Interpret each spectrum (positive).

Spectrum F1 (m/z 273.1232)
72.015 5
84.081 100 C5H10N+
93.936 5
121.065 6 C8H9O+
162.055 45 C9H8NO2+
224.767 7
273.123 63 C15H17N2O3+ (precursor)
Interpretation: Likely formula C15H16N2O3 ([M+H]+, ion C15H17N2O3+). Retention time: 2.8 min.

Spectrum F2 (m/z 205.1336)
81.070 9 C6H9+
91.055 14 C7H7+
94.065 6 C6H8N+
108.081 100 C7H10N+ (loss of C5H7NO)
120.081 5 C8H10N+ (loss of C4H7NO)
126.091 11 C7H12NO+ (loss of C5H5N)
130.953 4
149.023 5
163.086 7 C9H11N2O+ (loss of C3H6)
177.139 27 C11H17N2+ (loss of CO)
180.013 5
205.134 93 C12H17N2O+ (precursor)
Interpretation: Composition C12H17N2O+; not identified further. Retention time: 2.8 min.

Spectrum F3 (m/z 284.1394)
121.065 26 C8H9O+
130.065 100 C9H8N+
132.081 5 C9H10N+
159.092 3
170.060 10 C11H8NO+
284.136 5
Interpretation: Likely formula C16H17N3O2 ([M+H]+, ion C16H18N3O2+). Retention time: 2.8 min.
Structure candidates for C16H17N3O2 [M+H]+, most likely first: cyclo(L-Trp-L-Pro), O=C1NC(Cc2c[nH]c3ccccc23)C(=O)N2CCCC12 0.33; none of these 0.67

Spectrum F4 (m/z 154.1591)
51.941 4
55.055 4
57.070 6 C4H9+ (loss of C6H11N)
67.055 12 C5H7+ (loss of C5H13N)
69.070 32 C5H9+ (loss of C5H11N)
70.066 7 C4H8N+ (loss of C6H12)
71.941 5
72.938 17
81.070 100 C6H9+ (loss of C4H11N)
84.081 4 C5H10N+ (loss of C5H10)
90.948 4
95.086 46 C7H11+ (loss of C3H9N)
98.096 6 C6H12N+ (loss of C4H8)
113.964 21
126.091 7
131.975 16
137.133 15 C10H17+ (loss of NH3)
149.961 4
154.159 83 C10H20N+ (precursor)
Interpretation: Composition C10H20N+; not identified further. May be an in-source fragment. Retention time: 2.8 min.

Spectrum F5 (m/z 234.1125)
73.029 3
84.081 34 C5H10N+
100.076 3
107.050 3
112.076 100 C6H10NO+
121.065 6 C8H9O+
140.071 45 C7H10NO2+ (loss of C6H6O)
149.108 10
234.113 18 C13H16NO3+ (precursor)
Interpretation: Likely formula C13H15NO3 ([M+H]+, ion C13H16NO3+). Retention time: 2.7 min.
Structure candidates for C13H15NO3 [M+H]+, most likely first: 1-(2-phenoxyethyl)piperidine-2,6-dione, O=C1CCCC(=O)N1CCOc1ccccc1 0.17; none of these 0.83

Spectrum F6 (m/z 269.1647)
93.070 4 C7H9+
105.070 30 C8H9+
121.065 76 C8H9O+
149.107 58 C9H13N2+
222.813 4
222.834 3
269.165 100 C17H21N2O+ (precursor)
Interpretation: Composition C17H21N2O+; not identified further. Retention time: 2.8 min.

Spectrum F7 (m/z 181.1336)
111.092 2 C6H11N2+ (loss of C4H6O)
125.071 3 C6H9N2O+ (loss of C4H8)
138.079 19 C7H10N2O+•
139.087 44 C7H11N2O+ (loss of C3H6)
181.133 100 C10H17N2O+ (precursor)
Interpretation: Likely formula C10H16N2O ([M+H]+, ion C10H17N2O+). Likely class: Diazines. Retention time: 2.8 min.

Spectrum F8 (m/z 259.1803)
84.081 6 C5H10N+
93.070 8 C7H9+
121.028 6
121.065 100 C8H9O+
122.032 7
139.087 14 C7H11N2O+
139.123 72 C8H15N2+
146.060 11 C9H8NO+
197.917 3
241.098 5
259.180 98 C16H23N2O+ (precursor)
Interpretation: Composition C16H23N2O+; not identified further. Retention time: 2.7 min.

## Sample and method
Source: Escherichia coli
Mass spectrometer: Q Exactive HF
Preparation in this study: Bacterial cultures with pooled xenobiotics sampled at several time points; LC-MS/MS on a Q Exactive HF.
Time: time point 9
Method: Q Exactive HF
Dataset: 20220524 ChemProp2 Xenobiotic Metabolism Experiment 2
